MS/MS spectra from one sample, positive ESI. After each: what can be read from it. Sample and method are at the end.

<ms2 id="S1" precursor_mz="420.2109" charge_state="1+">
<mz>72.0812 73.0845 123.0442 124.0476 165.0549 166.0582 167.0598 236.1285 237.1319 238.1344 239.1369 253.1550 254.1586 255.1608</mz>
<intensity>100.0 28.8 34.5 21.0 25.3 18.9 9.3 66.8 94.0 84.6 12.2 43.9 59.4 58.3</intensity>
<assignment>"C4H10N+" "" "C7H7O2+" "C3H7N3NaO+" "C9H9O3+" "C5H9N3NaO2+" "" "C13H18NO3+ (loss of C6H13N2NaO3)" "" "" "" "C13H21N2O3+ (loss of C6H10NNaO3)" "" ""</assignment>
</ms2>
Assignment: The ion is C19H31N3NaO6+. Another ion of the same compound would help confirm this. RT = 151 s

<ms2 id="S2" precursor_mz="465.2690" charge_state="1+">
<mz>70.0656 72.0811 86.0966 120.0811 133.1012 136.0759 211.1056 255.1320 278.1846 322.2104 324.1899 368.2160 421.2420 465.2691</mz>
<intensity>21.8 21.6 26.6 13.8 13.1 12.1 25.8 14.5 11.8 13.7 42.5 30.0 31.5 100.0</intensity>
<assignment>"C4H8N+" "C4H10N+" "C5H12N+" "C8H10N+" "C10H13+" "C8H10NO+" "C8H16N2NaO3+" "C10H20N2NaO4+" "C13H25N3NaO2+ (loss of C8H13NO4)" "C15H29N3NaO3+ (loss of C6H9NO3)" "C14H27N3NaO4+ (loss of C7H11NO2)" "C16H31N3NaO5+ (loss of C5H7NO)" "C19H34N4NaO5+ (loss of C2H4O)" "C21H38N4NaO6+ (precursor)"</assignment>
</ms2>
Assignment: Ion C21H38N4NaO6+, likely [M+Na]+ of C21H38N4O6; structure open. RT = 153 s

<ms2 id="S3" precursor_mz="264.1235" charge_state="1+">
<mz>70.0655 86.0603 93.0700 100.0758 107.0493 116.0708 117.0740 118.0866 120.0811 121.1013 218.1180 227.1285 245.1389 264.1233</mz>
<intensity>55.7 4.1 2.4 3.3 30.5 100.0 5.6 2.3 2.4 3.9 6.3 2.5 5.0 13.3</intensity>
<assignment>"C4H8N+ (loss of C10H10O4)" "C4H8NO+ (loss of C10H10O3)" "" "" "C7H7O+ (loss of C7H11NO3)" "C5H10NO2+ (loss of C9H8O2)" "" "" "" "" "C13H16NO2+ (loss of CH2O2)" "" "" "C14H18NO4+ (precursor)"</assignment>
</ms2>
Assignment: The ion is C14H18NO4+. RT = 157 s

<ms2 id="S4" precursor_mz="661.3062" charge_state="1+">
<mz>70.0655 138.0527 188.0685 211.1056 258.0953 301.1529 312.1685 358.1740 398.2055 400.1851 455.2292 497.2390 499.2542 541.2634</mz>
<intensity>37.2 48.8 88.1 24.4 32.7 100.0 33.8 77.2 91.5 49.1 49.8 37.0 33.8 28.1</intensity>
<assignment>"C4H8N+" "C5H9NNaO2+" "C9H11NNaO2+" "C8H16N2NaO3+" "C9H17NNaO6+" "C15H22N2NaO3+" "C16H23N3NaO2+" "C17H25N3NaO4+" "C20H29N3NaO4+" "C19H27N3NaO5+" "" "" "" ""</assignment>
</ms2>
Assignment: Ion C30H46N4NaO11+, likely [M+Na]+ of C30H46N4O11; structure open. Class: Carboxylic acids and derivatives. RT = 158 s.
Ranked candidates for C30H46N4O11 [M+Na]+: CC(C)CC(NC(=O)C(NCC(=O)C(O)C(O)C(O)CO)C(C)O)C(=O)NC(Cc1ccccc1)C(=O)N1CCCC1C(=O)O (in silico): 15% | something else: 85%

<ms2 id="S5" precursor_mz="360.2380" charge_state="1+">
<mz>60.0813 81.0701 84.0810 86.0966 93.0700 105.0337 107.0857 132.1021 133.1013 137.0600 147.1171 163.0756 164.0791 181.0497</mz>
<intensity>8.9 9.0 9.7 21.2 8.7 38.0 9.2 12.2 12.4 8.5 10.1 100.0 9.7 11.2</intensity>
<assignment>"C3H10N+" "C6H9+" "C5H10N+" "C5H12N+" "C7H9+" "C7H5O+" "C8H11+" "C6H14NO2+" "C10H13+" "C8H9O2+" "C11H15+" "C10H11O2+ (loss of C8H23NO4)" "" "C9H9O4+ (loss of C9H25NO2)"</assignment>
</ms2>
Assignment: Best ion formula, uncertain: C18H34NO6+. Another ion of the same compound would help confirm this. RT = 161 s

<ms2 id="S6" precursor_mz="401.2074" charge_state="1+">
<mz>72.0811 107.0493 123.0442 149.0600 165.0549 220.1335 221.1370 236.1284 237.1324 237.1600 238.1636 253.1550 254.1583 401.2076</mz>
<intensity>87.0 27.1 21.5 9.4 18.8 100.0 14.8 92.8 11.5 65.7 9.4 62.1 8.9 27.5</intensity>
<assignment>"C4H10N+" "C7H7O+" "C7H7O2+" "C9H9O2+" "C9H9O3+" "C13H18NO2+ (loss of C9H11NO3)" "" "C13H18NO3+ (loss of C9H11NO2)" "" "C13H21N2O2+ (loss of C9H8O3)" "" "C13H21N2O3+ (loss of C9H8O2)" "" "C22H29N2O5+ (precursor)"</assignment>
</ms2>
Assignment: The ion is C22H29N2O5+. RT = 162 s

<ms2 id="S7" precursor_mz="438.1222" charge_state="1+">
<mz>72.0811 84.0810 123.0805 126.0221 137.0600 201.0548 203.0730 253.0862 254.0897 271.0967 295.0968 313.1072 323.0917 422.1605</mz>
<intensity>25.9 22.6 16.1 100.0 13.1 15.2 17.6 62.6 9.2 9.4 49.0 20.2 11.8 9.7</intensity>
<assignment>"C4H10N+" "C5H10N+" "C8H11O+" "C2H8NO3S+" "C8H9O2+" "C12H9O3+" "" "C16H13O3+ (loss of C4H11NO5S)" "" "C16H15O4+ (loss of C4H9NO4S)" "C18H15O4+ (loss of C2H9NO4S)" "C18H17O5+ (loss of C2H7NO3S)" "C19H15O5+ (loss of CH9NO3S)" ""</assignment>
</ms2>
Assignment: Best ion formula, uncertain: C20H24NO8S+. RT = 165 s

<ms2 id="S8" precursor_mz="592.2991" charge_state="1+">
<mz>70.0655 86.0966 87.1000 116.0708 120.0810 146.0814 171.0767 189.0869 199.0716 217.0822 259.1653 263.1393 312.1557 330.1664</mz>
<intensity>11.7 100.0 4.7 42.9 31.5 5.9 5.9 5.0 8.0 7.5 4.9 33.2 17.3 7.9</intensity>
<assignment>"C4H8N+" "C5H12N+" "" "C5H10NO2+" "C8H10N+" "C6H12NO3+" "C7H11N2O3+" "C7H13N2O4+" "C8H11N2O4+" "C8H13N2O5+" "C12H23N2O4+" "C14H19N2O3+" "C14H22N3O5+" "C14H24N3O6+"</assignment>
</ms2>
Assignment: Ion C28H42N5O9+, likely [M+H]+ of C28H41N5O9; structure open. RT = 169 s.
Ranked candidates for C28H41N5O9 [M+H]+: CCC(C)C(NC(=O)C(NC(=O)C(N)CC(=O)O)C(C)O)C(=O)NC(Cc1ccccc1)C(=O)N1CCCC1C(=O)O (in silico): 15% | something else: 85%

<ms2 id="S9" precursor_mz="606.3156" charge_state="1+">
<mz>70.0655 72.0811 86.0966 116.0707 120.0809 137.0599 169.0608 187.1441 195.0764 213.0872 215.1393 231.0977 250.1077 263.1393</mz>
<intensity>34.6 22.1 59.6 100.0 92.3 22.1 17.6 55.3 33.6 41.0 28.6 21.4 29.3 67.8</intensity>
<assignment>"C4H8N+" "C4H10N+" "C5H12N+" "C5H10NO2+" "C8H10N+" "C8H9O2+" "C7H9N2O3+" "C9H19N2O2+" "C9H11N2O3+" "C9H13N2O4+" "C10H19N2O3+" "C9H15N2O5+" "C13H16NO4+" "C14H19N2O3+"</assignment>
</ms2>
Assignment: Ion C29H44N5O9+, likely [M+H]+ of C29H43N5O9; structure open. RT = 170 s.
Ranked candidates for C29H43N5O9 [M+H]+: CC(C)CC(NC(=O)C(NC(=O)CCC(N)C(=O)O)C(C)O)C(=O)NC(Cc1ccccc1)C(=O)N1CCCC1C(=O)O (in silico): 11% | CC(C)CC(NC(=O)C(NC(=O)C(N)CCC(=O)O)C(C)O)C(=O)NC(Cc1ccccc1)C(=O)N1CCCC1C(=O)O (in silico): 6% | something else: 83%

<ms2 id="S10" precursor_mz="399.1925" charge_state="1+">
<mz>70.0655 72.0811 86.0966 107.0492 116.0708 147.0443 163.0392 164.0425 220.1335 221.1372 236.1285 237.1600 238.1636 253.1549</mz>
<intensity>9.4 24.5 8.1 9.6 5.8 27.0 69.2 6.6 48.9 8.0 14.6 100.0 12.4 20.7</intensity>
<assignment>"C4H8N+" "C4H10N+" "C5H12N+" "C7H7O+" "C5H10NO2+" "C9H7O2+" "C9H7O3+" "" "C13H18NO2+ (loss of C9H9NO3)" "" "C13H18NO3+ (loss of C9H9NO2)" "C13H21N2O2+ (loss of C9H6O3)" "" "C13H21N2O3+ (loss of C9H6O2)"</assignment>
</ms2>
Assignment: Ion C22H27N2O5+, likely [M+H]+ of C22H26N2O5; structure open. Class: Cinnamic acids and derivatives. RT = 170 s.
Ranked candidates for C22H26N2O5 [M+H]+: O=C(C=Cc1ccc(O)c(O)c1)NCCCCNC(=O)CCc1ccc(O)cc1 (in silico): 22% | something else: 78%

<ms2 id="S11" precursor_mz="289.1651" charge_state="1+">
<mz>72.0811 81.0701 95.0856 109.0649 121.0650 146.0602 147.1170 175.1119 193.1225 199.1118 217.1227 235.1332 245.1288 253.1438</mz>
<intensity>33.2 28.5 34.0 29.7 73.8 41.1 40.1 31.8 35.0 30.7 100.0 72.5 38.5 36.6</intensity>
<assignment>"" "C6H9+" "C7H11+ (loss of C7H14O6)" "C7H9O+ (loss of C7H16O5)" "C8H9O+ (loss of C6H16O5)" "" "C11H15+ (loss of C3H10O6)" "C12H15O+ (loss of C2H10O5)" "C12H17O2+ (loss of C2H8O4)" "C14H15O+ (loss of H10O5)" "C14H17O2+ (loss of H8O4)" "C14H19O3+ (loss of 3 H2O)" "" "C14H21O4+ (loss of 2 H2O)"</assignment>
</ms2>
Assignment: Ion C14H25O6+, likely [M+H]+ of C14H24O6; structure open. RT = 171 s.
Ranked candidates for C14H24O6 [M+H]+: 3,10-dihydroxy-4,9-dimethyldodec-6-enedioic acid, CC(CC=CCC(C)C(O)CC(=O)O)C(O)CC(=O)O: 30% | something else: 70%

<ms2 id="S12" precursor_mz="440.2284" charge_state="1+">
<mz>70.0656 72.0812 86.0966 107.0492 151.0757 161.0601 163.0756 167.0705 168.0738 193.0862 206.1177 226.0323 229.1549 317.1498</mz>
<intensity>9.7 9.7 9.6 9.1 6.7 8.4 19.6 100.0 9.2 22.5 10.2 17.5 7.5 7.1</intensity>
<assignment>"" "" "" "C7H7O+" "C9H11O2+" "C10H9O2+" "C10H11O2+" "C9H11O3+" "" "C11H13O3+" "C12H16NO2+" "" "" ""</assignment>
</ms2>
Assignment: Ion C22H34NO8+, likely [M+NH4]+ of C22H30O8; structure open. Class: Dibenzylbutane lignans. RT = 172 s.
Ranked candidates for C22H30O8 [M+NH4]+: 5,5'-Dimethoxysecoisolariciresinol, COc1cc(CC(CO)C(CO)Cc2cc(OC)c(O)c(OC)c2)cc(OC)c1O: 53% | something else: 47%

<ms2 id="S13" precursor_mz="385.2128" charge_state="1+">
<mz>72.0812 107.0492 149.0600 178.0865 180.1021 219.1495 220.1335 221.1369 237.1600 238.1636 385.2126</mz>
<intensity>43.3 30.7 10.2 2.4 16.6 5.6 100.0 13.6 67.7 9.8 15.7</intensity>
<assignment>"C4H10N+" "C7H7O+" "C9H9O2+" "" "C10H14NO2+" "C13H19N2O+ (loss of C9H10O3)" "C13H18NO2+ (loss of C9H11NO2)" "" "C13H21N2O2+ (loss of C9H8O2)" "" "C22H29N2O4+ (precursor)"</assignment>
</ms2>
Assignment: The ion is C22H29N2O4+. RT = 173 s

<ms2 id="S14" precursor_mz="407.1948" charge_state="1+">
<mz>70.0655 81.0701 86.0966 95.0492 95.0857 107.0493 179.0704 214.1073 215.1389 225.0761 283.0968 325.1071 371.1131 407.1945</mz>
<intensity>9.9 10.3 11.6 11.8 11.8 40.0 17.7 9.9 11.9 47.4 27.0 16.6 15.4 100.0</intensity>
<assignment>"C4H8N+" "C6H9+" "C5H12N+" "C6H7O+" "C7H11+" "C7H7O+" "C10H11O3+" "C10H16NO4+ (loss of C12H12NNa)" "C10H19N2O3+ (loss of C12H9NaO)" "C12H12NNaO2+•" "C17H15O4+ (loss of C5H13N2Na)" "" "" "C22H28N2NaO4+ (precursor)"</assignment>
</ms2>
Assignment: Ion C22H28N2NaO4+, likely [M+Na]+ of C22H28N2O4; structure open. Another ion of the same compound would help confirm this. RT = 173 s

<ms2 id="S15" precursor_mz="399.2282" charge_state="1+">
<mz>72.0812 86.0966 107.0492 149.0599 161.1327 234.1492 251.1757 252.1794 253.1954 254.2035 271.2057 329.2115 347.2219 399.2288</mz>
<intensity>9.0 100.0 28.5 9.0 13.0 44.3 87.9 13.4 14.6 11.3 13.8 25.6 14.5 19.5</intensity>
<assignment>"C4H10N+" "C5H12N+" "C7H7O+" "C9H9O2+" "C12H17+" "C14H20NO2+ (loss of C9H11NO2)" "C14H23N2O2+ (loss of C9H8O2)" "" "C19H25+ (loss of C4H6N2O4)" "C19H26+•" "C19H27O+ (loss of C4H4N2O3)" "C21H29O3+ (loss of C2H2N2O)" "" "C23H31N2O4+ (precursor)"</assignment>
</ms2>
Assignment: Ion C23H31N2O4+, likely [M+H]+ of C23H30N2O4; structure open. RT = 184 s

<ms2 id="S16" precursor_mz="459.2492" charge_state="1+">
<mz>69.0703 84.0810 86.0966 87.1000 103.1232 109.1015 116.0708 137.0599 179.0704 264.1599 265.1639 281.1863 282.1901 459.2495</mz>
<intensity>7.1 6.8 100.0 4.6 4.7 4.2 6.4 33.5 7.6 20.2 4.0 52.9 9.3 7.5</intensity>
<assignment>"C5H9+" "C5H10N+" "C5H12N+" "" "C5H15N2+" "C8H13+" "C5H10NO2+" "C8H9O2+" "C10H11O3+" "C15H22NO3+ (loss of C10H13NO3)" "" "C15H25N2O3+ (loss of C10H10O3)" "" "C25H35N2O6+ (precursor)"</assignment>
</ms2>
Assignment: Ion C25H35N2O6+, likely [M+H]+ of C25H34N2O6; structure open. RT = 187 s.
Ranked candidates for C25H34N2O6 [M+H]+: COc1cc(CCC(=O)NCCCCCNC(=O)CCc2ccc(O)c(OC)c2)ccc1O (in silico): 16% | COc1ccc(CCC(=O)NCCCCCNC(=O)CCc2ccc(OC)c(O)c2)cc1O (in silico): 4% | something else: 80%

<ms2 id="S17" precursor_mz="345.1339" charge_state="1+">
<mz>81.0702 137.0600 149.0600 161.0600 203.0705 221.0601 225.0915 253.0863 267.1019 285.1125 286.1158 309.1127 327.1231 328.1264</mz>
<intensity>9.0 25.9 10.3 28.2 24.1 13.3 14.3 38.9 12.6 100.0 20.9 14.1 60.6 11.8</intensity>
<assignment>"C6H9+" "C8H9O2+" "C9H9O2+ (loss of C10H12O4)" "C10H9O2+ (loss of C9H12O4)" "C12H11O3+ (loss of C7H10O3)" "" "C15H13O2+ (loss of C4H8O4)" "C16H13O3+ (loss of C3H8O3)" "C17H15O3+ (loss of C2H6O3)" "C17H17O4+ (loss of C2H4O2)" "" "C19H17O4+ (loss of 2 H2O)" "C19H19O5+ (loss of H2O)" ""</assignment>
</ms2>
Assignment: Ion C19H21O6+, likely [M+H]+ of C19H20O6; structure open. RT = 195 s

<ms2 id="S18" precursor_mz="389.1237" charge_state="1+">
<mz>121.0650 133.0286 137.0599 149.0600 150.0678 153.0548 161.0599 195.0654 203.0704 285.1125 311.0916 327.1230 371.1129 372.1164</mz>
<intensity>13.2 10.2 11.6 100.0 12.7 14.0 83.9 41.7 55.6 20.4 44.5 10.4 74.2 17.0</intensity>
<assignment>"C8H9O+" "C8H5O2+" "C8H9O2+" "C9H9O2+" "C9H10O2+•" "C8H9O3+" "C10H9O2+" "C10H11O4+ (loss of C10H10O4)" "C12H11O3+ (loss of C8H10O5)" "C17H17O4+ (loss of C3H4O4)" "C18H15O5+ (loss of C2H6O3)" "C19H19O5+ (loss of CH2O3)" "C20H19O7+ (loss of H2O)" ""</assignment>
</ms2>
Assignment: The ion is C20H21O8+. RT = 196 s

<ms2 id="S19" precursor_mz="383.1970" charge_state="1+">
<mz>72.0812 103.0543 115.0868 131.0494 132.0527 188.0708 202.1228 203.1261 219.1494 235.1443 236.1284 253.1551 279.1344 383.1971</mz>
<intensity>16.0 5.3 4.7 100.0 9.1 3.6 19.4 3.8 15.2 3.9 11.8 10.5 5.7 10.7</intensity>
<assignment>"C4H10N+" "C8H7+" "C5H11N2O+" "C9H7O+" "" "" "C13H16NO+ (loss of C9H11NO3)" "" "C13H19N2O+ (loss of C9H8O3)" "" "C13H18NO3+ (loss of C9H9NO)" "C13H21N2O3+ (loss of C9H6O)" "C14H19N2O4+ (loss of C8H8)" "C22H27N2O4+ (precursor)"</assignment>
</ms2>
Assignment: Ion C22H27N2O4+, likely [M+H]+ of C22H26N2O4; structure open. RT = 200 s.
Ranked candidates for C22H26N2O4 [M+H]+: O=C(C=Cc1ccccc1)NCCCCNC(=O)CCc1ccc(O)c(O)c1 (in silico): 19% | something else: 81%

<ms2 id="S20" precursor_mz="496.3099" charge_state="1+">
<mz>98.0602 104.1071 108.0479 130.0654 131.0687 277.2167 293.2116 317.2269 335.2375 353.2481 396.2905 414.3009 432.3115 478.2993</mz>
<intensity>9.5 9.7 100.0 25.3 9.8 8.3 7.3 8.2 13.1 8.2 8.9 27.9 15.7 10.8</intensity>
<assignment>"C5H8NO+" "C5H14NO+" "C3H10NOS+" "C9H8N+" "" "C18H29O2+" "C18H29O3+" "C24H29+ (loss of C3H17NO5S)" "C24H31O+ (loss of C3H15NO4S)" "C24H33O2+ (loss of C3H13NO3S)" "C26H38NO2+ (loss of CH8O3S)" "C26H40NO3+ (loss of CH6O2S)" "C26H42NO4+ (loss of CH4OS)" "C27H44NO4S+ (loss of H2O)"</assignment>
</ms2>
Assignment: The ion is C27H46NO5S+. RT = 204 s

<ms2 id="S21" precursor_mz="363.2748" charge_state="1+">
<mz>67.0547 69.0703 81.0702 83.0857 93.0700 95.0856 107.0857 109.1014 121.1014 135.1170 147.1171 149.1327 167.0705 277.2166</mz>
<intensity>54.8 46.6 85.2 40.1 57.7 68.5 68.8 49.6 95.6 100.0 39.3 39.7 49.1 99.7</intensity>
<assignment>"C5H7+" "C5H9+" "C6H9+" "C6H11+" "C7H9+" "C7H11+" "C8H11+" "C8H13+" "" "C10H15+" "C11H15+" "C11H17+" "C9H11O3+ (loss of C10H28O3)" "C18H29O2+ (loss of CH10O4)"</assignment>
</ms2>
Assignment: Ion C19H39O6+, likely [M+H]+ of C19H38O6; structure open. Class: Fatty Acyls. RT = 206 s

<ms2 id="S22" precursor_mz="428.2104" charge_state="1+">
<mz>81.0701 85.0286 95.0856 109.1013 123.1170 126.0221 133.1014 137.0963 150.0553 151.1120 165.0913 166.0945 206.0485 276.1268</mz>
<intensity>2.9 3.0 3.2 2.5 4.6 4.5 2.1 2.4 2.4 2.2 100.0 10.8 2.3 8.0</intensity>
<assignment>"" "" "" "" "C9H15+" "C2H8NO3S+" "" "" "" "" "C10H13O2+" "" "" "C12H22NO4S+ (loss of C9H12O2)"</assignment>
</ms2>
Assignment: The ion is C21H34NO6S+. Class: Benzopyrans. RT = 211 s

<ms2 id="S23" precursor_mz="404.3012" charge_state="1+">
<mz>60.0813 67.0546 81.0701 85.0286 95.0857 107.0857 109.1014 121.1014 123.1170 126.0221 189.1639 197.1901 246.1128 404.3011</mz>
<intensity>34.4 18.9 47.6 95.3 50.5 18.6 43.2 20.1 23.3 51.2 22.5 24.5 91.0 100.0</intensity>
<assignment>"C3H10N+" "C5H7+" "C6H9+" "C4H5O2+" "C7H11+" "C8H11+" "C8H13+" "" "C9H15+" "" "C14H21+" "C13H25O+" "" "C21H42NO6+ (precursor)"</assignment>
</ms2>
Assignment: acylcarnitine; CAR 14:0;O2; C21H41NO6; [M+H]+. RT = 213 s

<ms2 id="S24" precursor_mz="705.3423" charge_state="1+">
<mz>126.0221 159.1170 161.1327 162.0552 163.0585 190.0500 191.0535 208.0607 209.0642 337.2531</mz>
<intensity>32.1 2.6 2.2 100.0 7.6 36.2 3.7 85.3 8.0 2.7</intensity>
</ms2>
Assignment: Unknown. RT = 215 s

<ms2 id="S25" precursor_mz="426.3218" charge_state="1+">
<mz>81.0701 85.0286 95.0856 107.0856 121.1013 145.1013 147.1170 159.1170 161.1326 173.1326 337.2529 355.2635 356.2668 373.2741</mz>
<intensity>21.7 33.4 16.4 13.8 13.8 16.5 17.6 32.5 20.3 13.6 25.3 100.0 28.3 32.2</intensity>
<assignment>"C6H9+" "C4H5O2+" "C7H11+" "C8H11+" "" "C11H13+" "C11H15+" "C12H15+" "C12H17+" "C13H17+" "C24H33O+ (loss of H11NO4)" "C24H35O2+ (loss of H9NO3)" "" "C24H37O3+ (loss of 2 H2O + NH3)"</assignment>
</ms2>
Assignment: The ion is C24H44NO5+. RT = 225 s

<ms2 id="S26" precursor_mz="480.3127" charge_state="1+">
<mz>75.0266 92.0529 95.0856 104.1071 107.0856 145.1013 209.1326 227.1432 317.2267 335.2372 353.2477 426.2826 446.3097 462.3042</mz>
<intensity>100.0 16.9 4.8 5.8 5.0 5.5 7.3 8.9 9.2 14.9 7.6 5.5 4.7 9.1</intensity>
<assignment>"C3H7S+" "C3H10NS+" "C7H11+" "C5H14NO+" "C8H11+" "C11H13+" "C16H17+" "C16H19O+" "C24H29+ (loss of C3H17NO4S)" "C24H31O+ (loss of C3H15NO3S)" "C24H33O2+ (loss of C3H13NO2S)" "C27H40NOS+ (loss of 3 H2O)" "" "C27H44NO3S+ (loss of H2O)"</assignment>
</ms2>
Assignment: Ion C27H46NO4S+, likely [M+H]+ of C27H45NO4S; structure open. RT = 229 s.
Ranked candidates for C27H45NO4S [M+H]+: CSCCNC(=O)CCC(C)C1CCC2C3C(O)CC4CC(O)CCC4(C)C3CC(=O)C12C (in silico): 21% | something else: 79%

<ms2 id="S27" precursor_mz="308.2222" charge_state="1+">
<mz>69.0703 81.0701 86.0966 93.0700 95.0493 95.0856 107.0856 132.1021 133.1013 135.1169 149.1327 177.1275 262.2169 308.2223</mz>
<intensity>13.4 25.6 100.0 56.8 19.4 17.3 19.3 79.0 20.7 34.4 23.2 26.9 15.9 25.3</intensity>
<assignment>"C5H9+" "C6H9+" "C5H12N+" "C7H9+" "C6H7O+" "C7H11+" "C8H11+" "C6H14NO2+ (loss of C12H16O)" "C10H13+ (loss of C8H17NO3)" "C10H15+ (loss of C8H15NO3)" "C11H17+ (loss of C7H13NO3)" "C12H17O+ (loss of C6H13NO2)" "C17H28NO+ (loss of CH2O2)" "C18H30NO3+ (precursor)"</assignment>
</ms2>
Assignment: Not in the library, but it fragments like FA 14:3 amide of leucine offset by -28.0313 = -C2H4. Likely C18H29NO3, observed as [M+H]+. Most simply C2H4 fewer (chain two carbons shorter), position undetermined. The formula is firmer than the structure. RT = 229 s

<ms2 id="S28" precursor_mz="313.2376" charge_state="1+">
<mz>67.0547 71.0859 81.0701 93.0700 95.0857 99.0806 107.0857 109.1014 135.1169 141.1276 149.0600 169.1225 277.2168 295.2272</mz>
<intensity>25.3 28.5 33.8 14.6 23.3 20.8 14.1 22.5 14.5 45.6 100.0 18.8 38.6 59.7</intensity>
<assignment>"C5H7+" "C5H11+" "C6H9+" "C7H9+" "C7H11+" "C6H11O+" "C8H11+" "C8H13+" "C10H15+ (loss of C8H18O4)" "" "C9H9O2+ (loss of C9H24O2)" "" "C18H29O2+ (loss of 2 H2O)" ""</assignment>
</ms2>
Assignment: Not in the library, but it fragments like FA 18:1;O2 offset by -2.0157 = -H2. That gives C18H32O4 ([M+H]+). The scaffold is a hypothesis. RT = 242 s

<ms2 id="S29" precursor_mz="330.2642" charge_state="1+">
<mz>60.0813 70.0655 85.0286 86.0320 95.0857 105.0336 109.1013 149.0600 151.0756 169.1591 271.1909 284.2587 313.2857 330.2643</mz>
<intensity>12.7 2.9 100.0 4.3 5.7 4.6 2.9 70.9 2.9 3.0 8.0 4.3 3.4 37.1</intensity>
<assignment>"C3H10N+" "" "C4H5O2+" "" "C7H11+" "C7H5O+" "" "C9H9O2+ (loss of C9H27NO2)" "" "" "C15H27O4+ (loss of C3H9N)" "C17H34NO2+ (loss of CH2O2)" "" "C18H36NO4+ (precursor)"</assignment>
</ms2>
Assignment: Level 3: CAR 11:0 | C18H35NO4 | [M+H]+. RT = 248 s

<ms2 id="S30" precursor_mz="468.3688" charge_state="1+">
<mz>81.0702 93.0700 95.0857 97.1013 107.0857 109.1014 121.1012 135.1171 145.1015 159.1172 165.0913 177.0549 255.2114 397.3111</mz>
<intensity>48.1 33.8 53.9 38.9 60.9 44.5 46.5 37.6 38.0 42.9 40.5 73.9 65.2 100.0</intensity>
<assignment>"C6H9+" "C7H9+" "C7H11+" "C7H13+" "C8H11+" "C8H13+" "" "C10H15+" "C11H13+" "C12H15+" "C10H13O2+" "C10H9O3+" "C19H27+" "C27H41O2+ (loss of H9NO3)"</assignment>
</ms2>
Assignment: Ion C27H50NO5+, likely [M+NH4]+ of C27H46O5; structure open. Class: Steroids and steroid derivatives. RT = 255 s.
Ranked candidates for C27H46O5 [M+NH4]+: CC(CCCC(C)C1C(O)CC2C3C(O)CC4CC(O)CCC4(C)C3CCC21C)C(=O)O: 28% | 3alpha,7alpha,24-trihydroxy-5beta-cholestan-26-oic acid, CC(CCC(O)C(C)C(=O)O)C1CCC2C3C(O)CC4CC(O)CCC4(C)C3CCC12C: 3% | something else: 69%

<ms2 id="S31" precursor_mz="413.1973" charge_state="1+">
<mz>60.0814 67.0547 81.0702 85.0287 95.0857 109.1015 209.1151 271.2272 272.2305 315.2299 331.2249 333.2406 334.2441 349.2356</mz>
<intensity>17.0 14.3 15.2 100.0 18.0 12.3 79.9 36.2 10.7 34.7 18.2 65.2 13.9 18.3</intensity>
<assignment>"" "C5H7+" "C6H9+" "C4H5O2+" "C7H11+" "C8H13+" "C10H18NaO3+" "C16H31O3+ (loss of C3H3NaO3S)" "" "C19H32NaO2+ (loss of H2O4S)" "C19H32NaO3+ (loss of H2O3S)" "C19H34NaO3+ (loss of SO3)" "" "C19H34NaO4+ (loss of O2S)"</assignment>
</ms2>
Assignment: Ion C19H34NaO6S+, likely [M+Na]+ of C19H34O6S; structure open. RT = 258 s

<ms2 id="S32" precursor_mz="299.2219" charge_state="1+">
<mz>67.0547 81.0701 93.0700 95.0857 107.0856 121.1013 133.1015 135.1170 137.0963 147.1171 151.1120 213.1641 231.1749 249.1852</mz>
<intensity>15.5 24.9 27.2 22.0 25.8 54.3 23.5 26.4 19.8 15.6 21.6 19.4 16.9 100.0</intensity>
<assignment>"C5H7+" "C6H9+" "C7H9+" "C7H11+" "C8H11+ (loss of C9H20O4)" "" "C10H13+ (loss of C7H18O4)" "C10H15+ (loss of C7H16O4)" "C9H13O+ (loss of C8H18O3)" "C11H15+ (loss of C6H16O4)" "C10H15O+ (loss of C7H16O3)" "C16H21+ (loss of CH10O4)" "C16H23O+ (loss of CH8O3)" "C16H25O2+ (loss of CH6O2)"</assignment>
</ms2>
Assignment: The ion is C17H31O4+. RT = 262 s

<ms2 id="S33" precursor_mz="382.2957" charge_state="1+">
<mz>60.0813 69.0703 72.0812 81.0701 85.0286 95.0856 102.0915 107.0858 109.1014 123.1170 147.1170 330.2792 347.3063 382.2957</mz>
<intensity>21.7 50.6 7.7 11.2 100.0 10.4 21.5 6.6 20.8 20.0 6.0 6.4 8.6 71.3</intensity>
<assignment>"C3H10N+" "C5H9+" "C4H10N+" "C6H9+" "C4H5O2+" "C7H11+" "C5H12NO+" "C8H11+" "C8H13+" "C9H15+" "C11H15+" "" "" "C22H40NO4+ (precursor)"</assignment>
</ms2>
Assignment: The ion is C22H40NO4+. RT = 265 s

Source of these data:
Organism: Mus musculus
MS platform: Q Exactive
Method: C18 positive mode DDA Q Exactive
Material: feces
Project: Maternal Infant Mouse Antibiotics
